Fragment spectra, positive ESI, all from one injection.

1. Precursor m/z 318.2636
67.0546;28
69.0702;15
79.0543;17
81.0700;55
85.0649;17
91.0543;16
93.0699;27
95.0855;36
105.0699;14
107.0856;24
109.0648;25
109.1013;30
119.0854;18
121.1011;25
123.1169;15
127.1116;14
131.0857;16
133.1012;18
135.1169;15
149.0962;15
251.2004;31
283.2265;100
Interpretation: Ion C17H36NO4+, likely [M+NH4]+ of C17H32O4; structure open. Confidence 0.97. It comes off at 260 s.
Peak assignments: 67.0546 C5H7+; 69.0702 C5H9+; 79.0543 C6H7+; 81.0700 C6H9+; 85.0649 C5H9O+; 91.0543 C7H7+; 93.0699 C7H9+; 95.0855 C7H11+; 105.0699 C8H9+; 107.0856 C8H11+; 109.0648 C7H9O+; 109.1013 C8H13+; 119.0854 C9H11+; 123.1169 C9H15+; 127.1116 C8H15O+; 131.0857 C10H11+; 133.1012 C10H13+; 135.1169 C10H15+; 149.0962 C10H13O+; 251.2004 C16H27O2+ (loss of CH9NO2); 283.2265 C17H31O3+ (loss of H2O + NH3)

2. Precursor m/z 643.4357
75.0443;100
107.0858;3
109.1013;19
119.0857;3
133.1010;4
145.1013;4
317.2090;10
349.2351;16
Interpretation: Ion formula C42H59O5+; adduct and structure open. Another ion of the same compound would help confirm this. Confidence 0.95. It comes off at 270 s.
Peak assignments: 75.0443 C3H7O2+; 109.1013 C8H13+; 133.1010 C10H13+

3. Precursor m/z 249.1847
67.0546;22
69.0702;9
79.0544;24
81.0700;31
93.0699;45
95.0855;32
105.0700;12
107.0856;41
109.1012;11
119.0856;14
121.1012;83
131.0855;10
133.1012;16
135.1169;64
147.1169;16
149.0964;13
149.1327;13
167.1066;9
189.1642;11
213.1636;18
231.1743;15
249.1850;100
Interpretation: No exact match. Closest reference: FA 18:3;O ([M+H-H2O]+ 277.2162), shifted by -28.0313 (-C2H4). Ion formula C16H25O2+. The link is tentative. It comes off at 270 s.
Peak assignments: 67.0546 C5H7+; 69.0702 C5H9+; 79.0544 C6H7+; 81.0700 C6H9+; 93.0699 C7H9+; 95.0855 C7H11+; 105.0700 C8H9+; 107.0856 C8H11+; 109.1012 C8H13+; 119.0856 C9H11+; 131.0855 C10H11+; 133.1012 C10H13+; 135.1169 C10H15+; 147.1169 C11H15+; 149.0964 C10H13O+; 149.1327 C11H17+; 167.1066 C10H15O2+ (loss of C6H10); 189.1642 C14H21+ (loss of C2H4O2); 213.1636 C16H21+ (loss of 2 H2O); 231.1743 C16H23O+ (loss of H2O); 249.1850 precursor

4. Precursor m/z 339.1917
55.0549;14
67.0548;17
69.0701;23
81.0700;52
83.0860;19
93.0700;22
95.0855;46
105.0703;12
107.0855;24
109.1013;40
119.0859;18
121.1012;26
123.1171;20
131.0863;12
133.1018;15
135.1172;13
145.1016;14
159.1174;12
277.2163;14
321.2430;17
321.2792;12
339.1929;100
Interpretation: Ion C20H28NaO3+, likely [M+Na]+ of C20H28O3; structure open. Confidence 0.80. It comes off at 271 s.
Peak assignments: 55.0549 C4H7+; 67.0548 C5H7+; 69.0701 C5H9+; 81.0700 C6H9+; 83.0860 C6H11+; 93.0700 C7H9+; 95.0855 C7H11+; 105.0703 C8H9+; 107.0855 C8H11+; 109.1013 C8H13+; 119.0859 C9H11+; 123.1171 C9H15+; 131.0863 C10H11+; 133.1018 C10H13+; 135.1172 C10H15+; 145.1016 C11H13+; 159.1174 C12H15+; 339.1929 precursor

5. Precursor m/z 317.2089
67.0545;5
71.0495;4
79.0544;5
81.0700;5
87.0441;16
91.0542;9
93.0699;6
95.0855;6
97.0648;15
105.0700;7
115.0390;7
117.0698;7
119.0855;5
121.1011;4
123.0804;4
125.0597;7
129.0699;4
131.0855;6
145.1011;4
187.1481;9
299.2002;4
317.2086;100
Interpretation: Ion formula C18H30NaO3+; adduct and structure open. Another ion of the same compound would help confirm this. Confidence 0.92. It comes off at 272 s.
Peak assignments: 67.0545 C5H7+; 71.0495 C4H7O+; 79.0544 C6H7+; 81.0700 C6H9+; 87.0441 C4H7O2+; 91.0542 C7H7+; 93.0699 C7H9+; 95.0855 C7H11+; 97.0648 C6H9O+; 105.0700 C8H9+; 115.0390 C5H7O3+; 117.0698 C9H9+; 119.0855 C9H11+; 123.0804 C8H11O+; 125.0597 C7H9O2+; 129.0699 C10H9+; 131.0855 C10H11+; 145.1011 C11H13+; 187.1481 C14H19+; 299.2002 C18H28NaO2+ (loss of H2O); 317.2086 precursor

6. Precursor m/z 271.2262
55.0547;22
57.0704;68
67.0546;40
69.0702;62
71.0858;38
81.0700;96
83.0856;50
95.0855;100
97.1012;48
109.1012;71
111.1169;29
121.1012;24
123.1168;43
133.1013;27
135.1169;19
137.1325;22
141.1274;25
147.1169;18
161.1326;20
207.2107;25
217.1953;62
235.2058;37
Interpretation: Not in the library, but it fragments like Neodihydroprotolichesterinic acid (CC1C(=O)OC(CCCCCCCCCC(C)(C)C)C1C(=O)O) offset by -56.0262 = -C3H4O. Ion C16H31O3+, neutral C16H30O3. The link is tentative. It comes off at 272 s.
Peak assignments: 55.0547 C4H7+; 57.0704 C4H9+; 67.0546 C5H7+; 69.0702 C5H9+; 71.0858 C5H11+; 81.0700 C6H9+; 83.0856 C6H11+; 95.0855 C7H11+; 97.1012 C7H13+; 109.1012 C8H13+; 111.1169 C8H15+; 123.1168 C9H15+; 133.1013 C10H13+; 135.1169 C10H15+; 137.1325 C10H17+; 147.1169 C11H15+; 207.2107 C15H27+ (loss of CH2O2 + H2O); 217.1953 C16H25+ (loss of 3 H2O); 235.2058 C16H27O+ (loss of 2 H2O)

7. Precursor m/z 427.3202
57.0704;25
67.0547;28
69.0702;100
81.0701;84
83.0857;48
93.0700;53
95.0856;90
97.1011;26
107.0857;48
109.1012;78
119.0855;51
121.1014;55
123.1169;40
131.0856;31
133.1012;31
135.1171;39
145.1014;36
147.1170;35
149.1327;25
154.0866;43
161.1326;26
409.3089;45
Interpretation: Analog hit: enoxolone | CC1(C(=O)O)CCC2(C)CCC3(C)C(=CC(=O)C4C5(C)CCC(O)C(C)(C)C5CCC43C)C2C1 | [M+H-H2O]+ | delta -26.0157 | -C2H2. That gives C28H43O3+. The link is tentative. It comes off at 277 s.
Peak assignments: 57.0704 C4H9+; 67.0547 C5H7+; 69.0702 C5H9+; 81.0701 C6H9+; 83.0857 C6H11+; 93.0700 C7H9+; 95.0856 C7H11+; 97.1011 C7H13+; 107.0857 C8H11+; 109.1012 C8H13+; 119.0855 C9H11+; 123.1169 C9H15+; 131.0856 C10H11+; 133.1012 C10H13+; 135.1171 C10H15+; 145.1014 C11H13+; 147.1170 C11H15+; 149.1327 C11H17+; 161.1326 C12H17+; 409.3089 C28H41O2+ (loss of H2O)

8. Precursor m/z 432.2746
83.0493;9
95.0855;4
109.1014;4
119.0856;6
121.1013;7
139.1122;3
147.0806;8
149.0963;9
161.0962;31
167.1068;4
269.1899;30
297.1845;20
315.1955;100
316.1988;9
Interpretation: Ion C25H38NO5+, likely [M+NH4]+ of C25H34O5; structure open. Likely class: Prenol lipids. Confidence 0.98. It comes off at 278 s.
Peak assignments: 83.0493 C5H7O+; 119.0856 C9H11+; 147.0806 C10H11O+; 149.0963 C10H13O+; 161.0962 C11H13O+; 167.1068 C10H15O2+; 269.1899 C19H25O+; 297.1845 C20H25O2+; 315.1955 C20H27O3+

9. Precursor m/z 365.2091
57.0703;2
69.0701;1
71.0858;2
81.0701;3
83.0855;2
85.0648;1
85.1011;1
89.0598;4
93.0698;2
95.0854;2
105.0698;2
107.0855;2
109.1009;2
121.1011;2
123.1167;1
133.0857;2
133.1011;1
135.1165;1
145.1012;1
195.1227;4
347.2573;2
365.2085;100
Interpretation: Ion formula C22H30NaO3+; adduct and structure open. Another ion of the same compound would help confirm this. Confidence 0.97. It comes off at 279 s.
Peak assignments: 57.0703 C4H9+; 69.0701 C5H9+; 71.0858 C5H11+; 81.0701 C6H9+; 83.0855 C6H11+; 85.0648 C5H9O+; 85.1011 C6H13+; 93.0698 C7H9+; 95.0854 C7H11+; 105.0698 C8H9+; 107.0855 C8H11+; 109.1009 C8H13+; 123.1167 C9H15+; 133.1011 C10H13+; 135.1165 C10H15+; 145.1012 C11H13+; 365.2085 precursor

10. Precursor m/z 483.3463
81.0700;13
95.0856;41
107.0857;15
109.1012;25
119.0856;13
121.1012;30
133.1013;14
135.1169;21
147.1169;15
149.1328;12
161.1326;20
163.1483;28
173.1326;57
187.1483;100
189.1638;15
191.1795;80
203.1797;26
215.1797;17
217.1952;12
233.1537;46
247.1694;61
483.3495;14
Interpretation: Level 3: related to the [M+H]+ ion of Ursolic acid 3-acetate, CC(=O)OC1CCC2(C)C(CCC3(C)C2CC=C2C4C(C)C(C)CCC4(C(=O)O)CCC23C)C1(C)C, with -CH4 (-16.0313 Da). So [M+H]+ of C31H46O4. The scaffold is a hypothesis. It comes off at 282 s.
Peak assignments: 81.0700 C6H9+; 95.0856 C7H11+; 107.0857 C8H11+; 109.1012 C8H13+; 119.0856 C9H11+; 133.1013 C10H13+; 135.1169 C10H15+; 147.1169 C11H15+; 149.1328 C11H17+; 161.1326 C12H17+; 163.1483 C12H19+; 173.1326 C13H17+; 187.1483 C14H19+; 189.1638 C14H21+; 191.1795 C14H23+; 203.1797 C15H23+; 215.1797 C16H23+; 217.1952 C16H25+; 233.1537 C15H21O2+; 247.1694 C16H23O2+; 483.3495 precursor

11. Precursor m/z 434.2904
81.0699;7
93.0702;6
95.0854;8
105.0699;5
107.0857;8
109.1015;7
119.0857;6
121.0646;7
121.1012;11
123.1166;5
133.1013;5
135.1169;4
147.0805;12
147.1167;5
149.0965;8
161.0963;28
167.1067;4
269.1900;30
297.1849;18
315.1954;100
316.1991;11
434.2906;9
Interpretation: Ion C25H40NO5+, likely [M+NH4]+ of C25H36O5; structure open. Likely class: Prenol lipids. Confidence 0.95. It comes off at 283 s.
Peak assignments: 81.0699 C6H9+; 93.0702 C7H9+; 95.0854 C7H11+; 105.0699 C8H9+; 107.0857 C8H11+; 109.1015 C8H13+; 119.0857 C9H11+; 121.0646 C8H9O+; 123.1166 C9H15+; 133.1013 C10H13+; 135.1169 C10H15+; 147.0805 C10H11O+; 147.1167 C11H15+; 149.0965 C10H13O+; 161.0963 C11H13O+; 167.1067 C10H15O2+; 269.1900 C19H25O+; 315.1954 C20H27O3+; 434.2906 precursor

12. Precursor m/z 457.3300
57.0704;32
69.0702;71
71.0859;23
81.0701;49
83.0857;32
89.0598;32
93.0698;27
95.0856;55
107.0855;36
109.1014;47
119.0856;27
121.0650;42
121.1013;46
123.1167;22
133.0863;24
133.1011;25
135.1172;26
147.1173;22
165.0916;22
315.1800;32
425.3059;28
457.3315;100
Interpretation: Ion formula C29H45O4+; adduct and structure open. Confidence 0.98. It comes off at 290 s.
Peak assignments: 57.0704 C4H9+; 69.0702 C5H9+; 71.0859 C5H11+; 81.0701 C6H9+; 83.0857 C6H11+; 93.0698 C7H9+; 95.0856 C7H11+; 107.0855 C8H11+; 109.1014 C8H13+; 119.0856 C9H11+; 121.0650 C8H9O+; 123.1167 C9H15+; 133.1011 C10H13+; 135.1172 C10H15+; 147.1173 C11H15+; 165.0916 C10H13O2+; 425.3059 C28H41O3+ (loss of CH4O); 457.3315 precursor

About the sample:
Source given for the study: environmental samples
Mass spectrometer: Q Exactive
Preparation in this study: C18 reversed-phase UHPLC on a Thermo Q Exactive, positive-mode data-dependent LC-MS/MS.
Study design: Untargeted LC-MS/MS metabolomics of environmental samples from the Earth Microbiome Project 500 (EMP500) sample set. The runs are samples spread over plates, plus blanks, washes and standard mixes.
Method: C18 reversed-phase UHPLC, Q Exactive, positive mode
Data set: EMP 500 Metabolomics
Tags: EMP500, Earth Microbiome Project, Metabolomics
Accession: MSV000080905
